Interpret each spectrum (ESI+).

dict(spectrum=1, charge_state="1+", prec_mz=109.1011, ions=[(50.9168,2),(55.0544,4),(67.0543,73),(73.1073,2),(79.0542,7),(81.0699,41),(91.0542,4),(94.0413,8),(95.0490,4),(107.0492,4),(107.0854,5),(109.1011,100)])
The ion is C8H13+. Elutes at 1058 s.
Peaks: 109.1011: C8H13+ precursor; 81.0699: C6H9+ (C2H4 lost); 79.0542: C6H7+ (C2H6 lost); 67.0543: C5H7+ (C3H6 lost); 55.0544: C4H7+ (C4H6 lost)

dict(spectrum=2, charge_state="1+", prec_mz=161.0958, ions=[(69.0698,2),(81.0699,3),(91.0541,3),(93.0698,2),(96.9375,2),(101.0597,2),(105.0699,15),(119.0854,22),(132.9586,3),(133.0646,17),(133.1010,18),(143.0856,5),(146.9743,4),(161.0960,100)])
The ion is C11H13O+. Elutes at 1059 s.
Peaks: 161.0960: C11H13O+ precursor; 143.0856: C11H11+ (H2O lost); 133.1010: C10H13+ (CO lost); 133.0646: C9H9O+ (C2H4 lost); 119.0854: C9H11+ (C2H2O lost); 105.0699: C8H9+ (C3H4O lost); 93.0698: C7H9+ (C4H4O lost); 91.0541: C7H7+ (C4H6O lost); 81.0699: C6H9+ (C5H4O lost); 69.0698: C5H9+ (C6H4O lost)

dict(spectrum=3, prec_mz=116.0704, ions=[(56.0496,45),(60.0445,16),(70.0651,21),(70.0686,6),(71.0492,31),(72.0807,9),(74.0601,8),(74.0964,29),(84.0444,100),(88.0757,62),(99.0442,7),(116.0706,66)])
No annotation. Elutes at 1060 s.

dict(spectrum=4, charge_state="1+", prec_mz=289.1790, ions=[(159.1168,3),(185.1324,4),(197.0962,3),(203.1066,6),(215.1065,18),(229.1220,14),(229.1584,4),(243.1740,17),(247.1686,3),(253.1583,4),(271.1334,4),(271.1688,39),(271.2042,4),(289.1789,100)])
The ion is C18H25O3+. Elutes at 1062 s.
Peaks: 289.1789: C18H25O3+ precursor; 271.1688: C18H23O2+ (H2O lost); 253.1583: C18H21O+ (2 H2O lost); 247.1686: C16H23O2+ (C2H2O lost); 243.1740: C17H23O+ (CH2O2 lost); 229.1584: C16H21O+ (C2H4O2 lost); 229.1220: C15H17O2+ (C3H8O lost); 215.1065: C14H15O2+ (C4H10O lost); 203.1066: C13H15O2+ (C5H10O lost); 185.1324: C14H17+ (C4H8O3 lost); 159.1168: C12H15+ (C6H10O3 lost)

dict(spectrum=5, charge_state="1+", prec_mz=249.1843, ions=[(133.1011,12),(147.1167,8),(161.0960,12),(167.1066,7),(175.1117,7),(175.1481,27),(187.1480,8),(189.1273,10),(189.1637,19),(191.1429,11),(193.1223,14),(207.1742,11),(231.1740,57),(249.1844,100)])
The ion is C16H25O2+. Elutes at 1063 s.
Peaks: 249.1844: C16H25O2+ precursor; 231.1740: C16H23O+ (H2O lost); 207.1742: C14H23O+ (C2H2O lost); 193.1223: C12H17O2+ (C4H8 lost); 191.1429: C13H19O+ (C3H6O lost); 189.1637: C14H21+ (C2H4O2 lost); 189.1273: C13H17O+ (C3H8O lost); 187.1480: C14H19+ (C2H6O2 lost); 175.1481: C13H19+ (C3H6O2 lost); 175.1117: C12H15O+ (C4H10O lost); 167.1066: C10H15O2+ (C6H10 lost); 161.0960: C11H13O+ (C5H12O lost); 147.1167: C11H15+ (C5H10O2 lost); 133.1011: C10H13+ (C6H12O2 lost)

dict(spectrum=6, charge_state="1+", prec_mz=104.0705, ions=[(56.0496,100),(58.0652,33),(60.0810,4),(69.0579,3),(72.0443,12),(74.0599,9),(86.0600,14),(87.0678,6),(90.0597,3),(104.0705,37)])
The ion is C4H10NO2+. Elutes at 1063 s.
Peaks: 104.0705: C4H10NO2+ precursor; 86.0600: C4H8NO+ (H2O lost); 74.0599: C3H8NO+ (CH2O lost); 72.0443: C3H6NO+ (CH4O lost); 58.0652: C3H8N+ (CH2O2 lost); 56.0496: C3H6N+ (CH4O2 lost)

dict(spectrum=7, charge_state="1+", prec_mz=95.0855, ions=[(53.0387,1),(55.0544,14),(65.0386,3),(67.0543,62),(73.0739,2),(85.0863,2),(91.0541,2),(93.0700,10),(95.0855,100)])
The ion is C7H11+. Elutes at 1064 s.
Ranked candidates for C7H12O [M+H-H2O]+: 2E,4Z-Heptadien-1-ol, CCC=CC=CCO, p=11%; something else, p=89%
Peaks: 95.0855: C7H11+ precursor; 67.0543: C5H7+ (C2H4 lost); 65.0386: C5H5+ (C2H6 lost); 55.0544: C4H7+ (C3H4 lost)

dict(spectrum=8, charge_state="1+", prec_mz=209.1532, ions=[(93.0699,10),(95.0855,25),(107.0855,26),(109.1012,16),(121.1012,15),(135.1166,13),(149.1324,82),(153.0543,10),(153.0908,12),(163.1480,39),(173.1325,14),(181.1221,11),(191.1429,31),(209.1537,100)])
The ion is C13H21O2+. Elutes at 1065 s.
Peaks: 209.1537: C13H21O2+ precursor; 191.1429: C13H19O+ (H2O lost); 181.1221: C11H17O2+ (C2H4 lost); 173.1325: C13H17+ (2 H2O lost); 163.1480: C12H19+ (CH2O2 lost); 153.0908: C9H13O2+ (C4H8 lost); 149.1324: C11H17+ (C2H4O2 lost); 135.1166: C10H15+ (C3H6O2 lost); 121.1012: C9H13+ (C4H8O2 lost); 109.1012: C8H13+ (C5H8O2 lost); 107.0855: C8H11+ (C5H10O2 lost); 95.0855: C7H11+ (C6H10O2 lost); 93.0699: C7H9+ (C6H12O2 lost)

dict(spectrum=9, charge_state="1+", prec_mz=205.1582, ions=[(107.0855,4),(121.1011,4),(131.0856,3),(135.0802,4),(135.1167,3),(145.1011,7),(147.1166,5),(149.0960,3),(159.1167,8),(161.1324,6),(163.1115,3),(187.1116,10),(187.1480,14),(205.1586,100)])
The ion is C14H21O+. Elutes at 1065 s.
Peaks: 205.1586: C14H21O+ precursor; 187.1480: C14H19+ (H2O lost); 163.1115: C11H15O+ (C3H6 lost); 161.1324: C12H17+ (C2H4O lost); 159.1167: C12H15+ (C2H6O lost); 149.0960: C10H13O+ (C4H8 lost); 147.1166: C11H15+ (C3H6O lost); 145.1011: C11H13+ (C3H8O lost); 135.1167: C10H15+ (C4H6O lost); 135.0802: C9H11O+ (C5H10 lost); 131.0856: C10H11+ (C4H10O lost); 121.1011: C9H13+ (C5H8O lost); 107.0855: C8H11+ (C6H10O lost)

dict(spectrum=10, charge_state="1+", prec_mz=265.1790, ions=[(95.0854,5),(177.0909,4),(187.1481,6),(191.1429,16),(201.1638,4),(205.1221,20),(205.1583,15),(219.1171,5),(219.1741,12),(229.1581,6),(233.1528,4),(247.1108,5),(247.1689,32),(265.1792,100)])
The ion is C16H25O3+. Elutes at 1066 s.
Peaks: 265.1792: C16H25O3+ precursor; 247.1689: C16H23O2+ (H2O lost); 233.1528: C15H21O2+ (CH4O lost); 229.1581: C16H21O+ (2 H2O lost); 219.1741: C15H23O+ (CH2O2 lost); 205.1583: C14H21O+ (C2H4O2 lost); 205.1221: C13H17O2+ (C3H8O lost); 201.1638: C15H21+ (CH2O2 + H2O lost); 191.1429: C13H19O+ (C3H6O2 lost); 187.1481: C14H19+ (C2H6O3 lost); 177.0909: C11H13O2+ (C5H12O lost); 95.0854: C7H11+ (C9H14O3 lost)

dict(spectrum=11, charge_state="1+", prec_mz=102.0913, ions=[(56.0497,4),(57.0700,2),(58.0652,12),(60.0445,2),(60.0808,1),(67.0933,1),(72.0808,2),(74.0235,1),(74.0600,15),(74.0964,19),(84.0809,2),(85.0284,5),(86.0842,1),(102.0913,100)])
The ion is C5H12NO+. Elutes at 1066 s.
Peaks: 102.0913: C5H12NO+ precursor; 84.0809: C5H10N+ (H2O lost); 74.0964: C4H12N+ (CO lost); 74.0600: C3H8NO+ (C2H4 lost); 72.0808: C4H10N+ (CH2O lost); 60.0808: C3H10N+ (C2H2O lost); 60.0445: C2H6NO+ (C3H6 lost); 58.0652: C3H8N+ (C2H4O lost); 57.0700: C4H9+ (CH3NO lost); 56.0497: C3H6N+ (C2H6O lost)

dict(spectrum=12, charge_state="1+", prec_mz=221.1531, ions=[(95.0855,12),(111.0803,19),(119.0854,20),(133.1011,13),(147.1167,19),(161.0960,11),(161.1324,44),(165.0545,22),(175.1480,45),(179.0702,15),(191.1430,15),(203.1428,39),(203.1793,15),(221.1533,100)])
The ion is C14H21O2+. Elutes at 1067 s.
Peaks: 221.1533: C14H21O2+ precursor; 203.1428: C14H19O+ (H2O lost); 191.1430: C13H19O+ (CH2O lost); 175.1480: C13H19+ (CH2O2 lost); 161.1324: C12H17+ (C2H4O2 lost); 161.0960: C11H13O+ (C3H8O lost); 147.1167: C11H15+ (C3H6O2 lost); 133.1011: C10H13+ (C4H8O2 lost); 119.0854: C9H11+ (C5H10O2 lost); 111.0803: C7H11O+ (C7H10O lost); 95.0855: C7H11+ (C7H10O2 lost)

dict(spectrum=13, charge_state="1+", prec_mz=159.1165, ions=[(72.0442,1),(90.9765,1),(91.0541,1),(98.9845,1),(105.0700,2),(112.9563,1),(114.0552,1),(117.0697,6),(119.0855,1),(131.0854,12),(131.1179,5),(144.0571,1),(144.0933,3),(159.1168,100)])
The ion is C12H15+. Elutes at 1067 s.
Peaks: 159.1168: C12H15+ precursor; 144.0933: C11H12+•; 131.0854: C10H11+ (C2H4 lost); 119.0855: C9H11+ (C3H4 lost); 117.0697: C9H9+ (C3H6 lost); 105.0700: C8H9+ (C4H6 lost); 91.0541: C7H7+ (C5H8 lost)

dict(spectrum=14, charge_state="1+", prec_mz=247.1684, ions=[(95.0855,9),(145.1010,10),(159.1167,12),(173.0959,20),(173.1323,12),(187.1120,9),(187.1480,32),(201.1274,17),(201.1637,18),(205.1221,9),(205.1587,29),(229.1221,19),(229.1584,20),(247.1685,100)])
The ion is C16H23O2+. Elutes at 1068 s.
Peaks: 247.1685: C16H23O2+ precursor; 229.1584: C16H21O+ (H2O lost); 205.1587: C14H21O+ (C2H2O lost); 205.1221: C13H17O2+ (C3H6 lost); 201.1637: C15H21+ (CH2O2 lost); 201.1274: C14H17O+ (C2H6O lost); 187.1480: C14H19+ (C2H4O2 lost); 187.1120: C13H15O+ (C3H8O lost); 173.1323: C13H17+ (C3H6O2 lost); 173.0959: C12H13O+ (C4H10O lost); 159.1167: C12H15+ (C4H8O2 lost); 145.1010: C11H13+ (C5H10O2 lost); 95.0855: C7H11+ (C9H12O2 lost)

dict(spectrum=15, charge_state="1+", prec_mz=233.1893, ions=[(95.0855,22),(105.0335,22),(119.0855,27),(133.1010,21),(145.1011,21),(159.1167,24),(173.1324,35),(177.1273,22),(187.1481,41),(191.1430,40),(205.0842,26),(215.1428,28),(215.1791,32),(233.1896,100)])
The ion is C16H25O+. Elutes at 1069 s.
Peaks: 233.1896: C16H25O+ precursor; 215.1791: C16H23+ (H2O lost); 191.1430: C13H19O+ (C3H6 lost); 187.1481: C14H19+ (C2H6O lost); 177.1273: C12H17O+ (C4H8 lost); 173.1324: C13H17+ (C3H8O lost); 159.1167: C12H15+ (C4H10O lost); 145.1011: C11H13+ (C5H12O lost); 133.1010: C10H13+ (C6H12O lost); 119.0855: C9H11+ (C7H14O lost); 105.0335: C7H5O+ (C9H20 lost); 95.0855: C7H11+ (C9H14O lost)

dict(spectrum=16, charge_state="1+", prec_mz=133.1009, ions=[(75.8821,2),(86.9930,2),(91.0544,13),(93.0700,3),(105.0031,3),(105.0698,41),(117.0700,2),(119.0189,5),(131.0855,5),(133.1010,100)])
The ion is C10H13+. Elutes at 1073 s.
Peaks: 133.1010: C10H13+ precursor; 117.0700: C9H9+ (CH4 lost); 105.0698: C8H9+ (C2H4 lost); 93.0700: C7H9+ (C3H4 lost); 91.0544: C7H7+ (C3H6 lost)

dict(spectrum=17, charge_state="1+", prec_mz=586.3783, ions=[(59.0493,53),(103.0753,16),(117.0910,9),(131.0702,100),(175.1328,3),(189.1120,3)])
Likely formula C27H52O12 ([M+NH4]+, ion C27H56NO12+). Elutes at 1073 s.
Peaks: 131.0702: C6H11O3+; 117.0910: C6H13O2+; 103.0753: C5H11O2+; 59.0493: C3H7O+

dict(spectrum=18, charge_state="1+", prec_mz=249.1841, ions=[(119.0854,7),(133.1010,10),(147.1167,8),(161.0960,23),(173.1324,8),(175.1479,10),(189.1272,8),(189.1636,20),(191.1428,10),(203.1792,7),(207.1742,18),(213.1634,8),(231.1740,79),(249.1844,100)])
Likely formula C16H24O2 ([M+H]+, ion C16H25O2+). Elutes at 1074 s.
Peaks: 249.1844: C16H25O2+ precursor; 231.1740: C16H23O+ (H2O lost); 213.1634: C16H21+ (2 H2O lost); 207.1742: C14H23O+ (C2H2O lost); 203.1792: C15H23+ (CH2O2 lost); 191.1428: C13H19O+ (C3H6O lost); 189.1636: C14H21+ (C2H4O2 lost); 189.1272: C13H17O+ (C3H8O lost); 175.1479: C13H19+ (C3H6O2 lost); 173.1324: C13H17+ (C3H8O2 lost); 161.0960: C11H13O+ (C5H12O lost); 147.1167: C11H15+ (C5H10O2 lost); 133.1010: C10H13+ (C6H12O2 lost); 119.0854: C9H11+ (C7H14O2 lost)

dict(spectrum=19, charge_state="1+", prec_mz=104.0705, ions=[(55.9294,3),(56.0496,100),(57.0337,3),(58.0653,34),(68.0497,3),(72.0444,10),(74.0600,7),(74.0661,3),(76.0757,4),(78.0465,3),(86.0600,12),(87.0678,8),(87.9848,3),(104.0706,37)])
The ion is C4H10NO2+. Elutes at 1074 s.
Peaks: 104.0706: C4H10NO2+ precursor; 86.0600: C4H8NO+ (H2O lost); 76.0757: C3H10NO+ (CO lost); 74.0600: C3H8NO+ (CH2O lost); 72.0444: C3H6NO+ (CH4O lost); 58.0653: C3H8N+ (CH2O2 lost); 56.0496: C3H6N+ (CH4O2 lost)

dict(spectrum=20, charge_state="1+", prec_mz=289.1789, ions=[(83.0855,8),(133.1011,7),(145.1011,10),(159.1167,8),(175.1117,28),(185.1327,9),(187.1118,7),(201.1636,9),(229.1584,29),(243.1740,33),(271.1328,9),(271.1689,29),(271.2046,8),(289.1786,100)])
The ion is C18H25O3+. Elutes at 1074 s.
Peaks: 289.1786: C18H25O3+ precursor; 271.1689: C18H23O2+ (H2O lost); 243.1740: C17H23O+ (CH2O2 lost); 229.1584: C16H21O+ (C2H4O2 lost); 201.1636: C15H21+ (C3H4O3 lost); 187.1118: C13H15O+ (C5H10O2 lost); 185.1327: C14H17+ (C4H8O3 lost); 175.1117: C12H15O+ (C6H10O2 lost); 159.1167: C12H15+ (C6H10O3 lost); 145.1011: C11H13+ (C7H12O3 lost); 133.1011: C10H13+ (C8H12O3 lost); 83.0855: C6H11+

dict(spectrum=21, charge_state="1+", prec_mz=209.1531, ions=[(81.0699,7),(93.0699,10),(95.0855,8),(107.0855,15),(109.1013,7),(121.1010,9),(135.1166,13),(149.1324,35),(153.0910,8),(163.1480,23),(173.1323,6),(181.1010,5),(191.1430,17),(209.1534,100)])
The ion is C13H21O2+. Elutes at 1076 s.
Peaks: 209.1534: C13H21O2+ precursor; 191.1430: C13H19O+ (H2O lost); 173.1323: C13H17+ (2 H2O lost); 163.1480: C12H19+ (CH2O2 lost); 153.0910: C9H13O2+ (C4H8 lost); 149.1324: C11H17+ (C2H4O2 lost); 135.1166: C10H15+ (C3H6O2 lost); 121.1010: C9H13+ (C4H8O2 lost); 109.1013: C8H13+ (C5H8O2 lost); 107.0855: C8H11+ (C5H10O2 lost); 95.0855: C7H11+ (C6H10O2 lost); 93.0699: C7H9+ (C6H12O2 lost); 81.0699: C6H9+ (C7H12O2 lost)

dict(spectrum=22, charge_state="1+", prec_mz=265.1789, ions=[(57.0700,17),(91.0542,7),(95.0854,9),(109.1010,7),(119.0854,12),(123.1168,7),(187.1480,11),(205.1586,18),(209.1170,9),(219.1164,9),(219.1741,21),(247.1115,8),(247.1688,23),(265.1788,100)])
The ion is C16H25O3+. Elutes at 1077 s.
Peaks: 265.1788: C16H25O3+ precursor; 247.1688: C16H23O2+ (H2O lost); 219.1741: C15H23O+ (CH2O2 lost); 209.1170: C12H17O3+ (C4H8 lost); 205.1586: C14H21O+ (C2H4O2 lost); 187.1480: C14H19+ (C2H6O3 lost); 123.1168: C9H15+ (C7H10O3 lost); 119.0854: C9H11+ (C7H14O3 lost); 109.1010: C8H13+ (C8H12O3 lost); 95.0854: C7H11+ (C9H14O3 lost); 91.0542: C7H7+ (C9H18O3 lost); 57.0700: C4H9+

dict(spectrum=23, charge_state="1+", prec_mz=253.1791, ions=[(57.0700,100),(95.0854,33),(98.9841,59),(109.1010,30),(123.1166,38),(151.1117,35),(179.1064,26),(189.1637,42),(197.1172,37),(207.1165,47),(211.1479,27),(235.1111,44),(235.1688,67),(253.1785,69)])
The ion is C15H25O3+. Elutes at 1077 s.
Ranked candidates for C15H24O3 [M+H]+: juvenile hormone III acid, CC(=CC(=O)O)CCC=C(C)CCC1OC1(C)C, p=14%; CC1(C)CCCC2(C)CC(CC(=O)O)C(=O)CC12, p=5%; something else, p=81%
Peaks: 253.1785: C15H25O3+ precursor; 235.1688: C15H23O2+ (H2O lost); 197.1172: C11H17O3+ (C4H8 lost); 189.1637: C14H21+ (CH2O2 + H2O lost); 179.1064: C11H15O2+ (C4H10O lost); 151.1117: C10H15O+ (C5H10O2 lost); 123.1166: C9H15+ (C6H10O3 lost); 109.1010: C8H13+ (C7H12O3 lost); 95.0854: C7H11+ (C8H14O3 lost); 57.0700: C4H9+ (C11H16O3 lost)

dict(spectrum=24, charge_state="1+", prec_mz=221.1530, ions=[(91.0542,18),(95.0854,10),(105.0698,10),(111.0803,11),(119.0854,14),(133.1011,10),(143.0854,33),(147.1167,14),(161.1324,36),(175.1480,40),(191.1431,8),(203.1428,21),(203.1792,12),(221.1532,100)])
The ion is C14H21O2+. Elutes at 1077 s.
Peaks: 221.1532: C14H21O2+ precursor; 203.1428: C14H19O+ (H2O lost); 191.1431: C13H19O+ (CH2O lost); 175.1480: C13H19+ (CH2O2 lost); 161.1324: C12H17+ (C2H4O2 lost); 147.1167: C11H15+ (C3H6O2 lost); 143.0854: C11H11+ (C3H10O2 lost); 133.1011: C10H13+ (C4H8O2 lost); 119.0854: C9H11+ (C5H10O2 lost); 111.0803: C7H11O+ (C7H10O lost); 105.0698: C8H9+ (C6H12O2 lost); 95.0854: C7H11+ (C7H10O2 lost); 91.0542: C7H7+ (C7H14O2 lost)

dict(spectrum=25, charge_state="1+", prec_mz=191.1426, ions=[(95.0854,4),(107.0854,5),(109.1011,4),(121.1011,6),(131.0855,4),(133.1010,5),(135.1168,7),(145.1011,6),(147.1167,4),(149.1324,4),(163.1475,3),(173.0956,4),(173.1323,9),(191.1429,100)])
The ion is C13H19O+. May be an in-source fragment of scan 21. Elutes at 1078 s.
Peaks: 191.1429: C13H19O+ precursor; 173.1323: C13H17+ (H2O lost); 163.1475: C12H19+ (CO lost); 149.1324: C11H17+ (C2H2O lost); 147.1167: C11H15+ (C2H4O lost); 145.1011: C11H13+ (C2H6O lost); 135.1168: C10H15+ (C3H4O lost); 133.1010: C10H13+ (C3H6O lost); 131.0855: C10H11+ (C3H8O lost); 121.1011: C9H13+ (C4H6O lost); 109.1011: C8H13+ (C5H6O lost); 107.0854: C8H11+ (C5H8O lost); 95.0854: C7H11+ (C6H8O lost)

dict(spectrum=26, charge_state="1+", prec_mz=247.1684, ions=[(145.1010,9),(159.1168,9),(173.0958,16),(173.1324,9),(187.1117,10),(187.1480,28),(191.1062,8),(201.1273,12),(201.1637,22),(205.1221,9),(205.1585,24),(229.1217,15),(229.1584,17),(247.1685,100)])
The ion is C16H23O2+. Elutes at 1080 s.
Peaks: 247.1685: C16H23O2+ precursor; 229.1584: C16H21O+ (H2O lost); 205.1585: C14H21O+ (C2H2O lost); 205.1221: C13H17O2+ (C3H6 lost); 201.1637: C15H21+ (CH2O2 lost); 201.1273: C14H17O+ (C2H6O lost); 191.1062: C12H15O2+ (C4H8 lost); 187.1480: C14H19+ (C2H4O2 lost); 187.1117: C13H15O+ (C3H8O lost); 173.1324: C13H17+ (C3H6O2 lost); 173.0958: C12H13O+ (C4H10O lost); 159.1168: C12H15+ (C4H8O2 lost); 145.1010: C11H13+ (C5H10O2 lost)

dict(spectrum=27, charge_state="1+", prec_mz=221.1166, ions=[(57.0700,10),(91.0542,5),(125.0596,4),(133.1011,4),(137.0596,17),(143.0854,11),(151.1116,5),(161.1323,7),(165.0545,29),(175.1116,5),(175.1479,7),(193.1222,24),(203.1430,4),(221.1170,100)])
The ion is C13H17O3+. Elutes at 1080 s.
Peaks: 221.1170: C13H17O3+ precursor; 193.1222: C12H17O2+ (CO lost); 175.1116: C12H15O+ (CH2O2 lost); 165.0545: C9H9O3+ (C4H8 lost); 151.1116: C10H15O+ (C3H2O2 lost); 143.0854: C11H11+ (C2H6O3 lost); 137.0596: C8H9O2+ (C5H8O lost); 133.1011: C10H13+ (C3H4O3 lost); 125.0596: C7H9O2+ (C6H8O lost); 91.0542: C7H7+ (C6H10O3 lost); 57.0700: C4H9+ (C9H8O3 lost)

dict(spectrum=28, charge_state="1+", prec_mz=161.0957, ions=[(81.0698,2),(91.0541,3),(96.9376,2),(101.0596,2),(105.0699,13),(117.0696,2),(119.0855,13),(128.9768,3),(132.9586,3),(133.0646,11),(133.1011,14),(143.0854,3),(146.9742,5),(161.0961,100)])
The ion is C11H13O+. Elutes at 1082 s.
Peaks: 161.0961: C11H13O+ precursor; 143.0854: C11H11+ (H2O lost); 133.1011: C10H13+ (CO lost); 133.0646: C9H9O+ (C2H4 lost); 119.0855: C9H11+ (C2H2O lost); 117.0696: C9H9+ (C2H4O lost); 105.0699: C8H9+ (C3H4O lost); 91.0541: C7H7+ (C4H6O lost); 81.0698: C6H9+ (C5H4O lost)

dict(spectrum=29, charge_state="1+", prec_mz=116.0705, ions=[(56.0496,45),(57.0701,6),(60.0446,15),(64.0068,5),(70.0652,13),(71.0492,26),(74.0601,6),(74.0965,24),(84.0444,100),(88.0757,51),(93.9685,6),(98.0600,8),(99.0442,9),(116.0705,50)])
The ion is C5H10NO2+. Elutes at 1083 s.
Peaks: 116.0705: C5H10NO2+ precursor; 99.0442: C5H7O2+ (NH3 lost); 98.0600: C5H8NO+ (H2O lost); 88.0757: C4H10NO+ (CO lost); 84.0444: C4H6NO+ (CH4O lost); 74.0601: C3H8NO+ (C2H2O lost); 71.0492: C4H7O+ (CH3NO lost); 70.0652: C4H8N+ (CH2O2 lost); 60.0446: C2H6NO+ (C3H4O lost); 57.0701: C4H9+ (CHNO2 lost); 56.0496: C3H6N+ (C2H4O2 lost)

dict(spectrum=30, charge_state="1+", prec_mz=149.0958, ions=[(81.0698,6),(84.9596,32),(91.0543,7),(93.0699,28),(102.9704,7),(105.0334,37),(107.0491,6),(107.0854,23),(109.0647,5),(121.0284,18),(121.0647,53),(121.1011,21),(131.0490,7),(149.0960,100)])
The ion is C10H13O+. Elutes at 1084 s.
Peaks: 149.0960: C10H13O+ precursor; 121.1011: C9H13+ (CO lost); 121.0647: C8H9O+ (C2H4 lost); 109.0647: C7H9O+ (C3H4 lost); 107.0854: C8H11+ (C2H2O lost); 107.0491: C7H7O+ (C3H6 lost); 105.0334: C7H5O+ (C3H8 lost); 93.0699: C7H9+ (C3H4O lost); 91.0543: C7H7+ (C3H6O lost); 81.0698: C6H9+ (C4H4O lost)

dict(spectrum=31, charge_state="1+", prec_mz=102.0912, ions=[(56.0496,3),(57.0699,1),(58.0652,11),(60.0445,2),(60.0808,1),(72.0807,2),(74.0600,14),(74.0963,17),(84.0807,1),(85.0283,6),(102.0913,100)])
The ion is C5H12NO+. Elutes at 1084 s.
Peaks: 102.0913: C5H12NO+ precursor; 84.0807: C5H10N+ (H2O lost); 74.0963: C4H12N+ (CO lost); 74.0600: C3H8NO+ (C2H4 lost); 72.0807: C4H10N+ (CH2O lost); 60.0808: C3H10N+ (C2H2O lost); 60.0445: C2H6NO+ (C3H6 lost); 58.0652: C3H8N+ (C2H4O lost); 57.0699: C4H9+ (CH3NO lost); 56.0496: C3H6N+ (C2H6O lost)

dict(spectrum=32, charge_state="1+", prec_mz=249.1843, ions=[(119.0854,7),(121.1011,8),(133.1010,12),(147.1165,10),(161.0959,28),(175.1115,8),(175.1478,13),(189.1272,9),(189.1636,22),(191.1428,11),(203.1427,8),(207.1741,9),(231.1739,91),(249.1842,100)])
The ion is C16H25O2+. Elutes at 1085 s.
Peaks: 249.1842: C16H25O2+ precursor; 231.1739: C16H23O+ (H2O lost); 207.1741: C14H23O+ (C2H2O lost); 203.1427: C14H19O+ (C2H6O lost); 191.1428: C13H19O+ (C3H6O lost); 189.1636: C14H21+ (C2H4O2 lost); 189.1272: C13H17O+ (C3H8O lost); 175.1478: C13H19+ (C3H6O2 lost); 175.1115: C12H15O+ (C4H10O lost); 161.0959: C11H13O+ (C5H12O lost); 147.1165: C11H15+ (C5H10O2 lost); 133.1010: C10H13+ (C6H12O2 lost); 121.1011: C9H13+ (C7H12O2 lost); 119.0854: C9H11+ (C7H14O2 lost)

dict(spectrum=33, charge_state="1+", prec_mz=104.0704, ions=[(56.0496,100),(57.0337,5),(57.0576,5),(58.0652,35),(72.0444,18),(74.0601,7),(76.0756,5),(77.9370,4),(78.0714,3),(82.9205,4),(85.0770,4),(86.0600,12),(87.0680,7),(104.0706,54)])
Likely formula C4H9NO2 ([M+H]+, ion C4H10NO2+). Elutes at 1085 s.
Peaks: 104.0706: C4H10NO2+ precursor; 86.0600: C4H8NO+ (H2O lost); 76.0756: C3H10NO+ (CO lost); 74.0601: C3H8NO+ (CH2O lost); 72.0444: C3H6NO+ (CH4O lost); 58.0652: C3H8N+ (CH2O2 lost); 57.0337: C3H5O+ (CH5NO lost); 56.0496: C3H6N+ (CH4O2 lost)

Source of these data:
Acquired on: Q Exactive HF
Setting: river, Luxembourg monitoring
Method: LC-HRMS Q Exactive HF, positive mode
Material: river surface water
Extract: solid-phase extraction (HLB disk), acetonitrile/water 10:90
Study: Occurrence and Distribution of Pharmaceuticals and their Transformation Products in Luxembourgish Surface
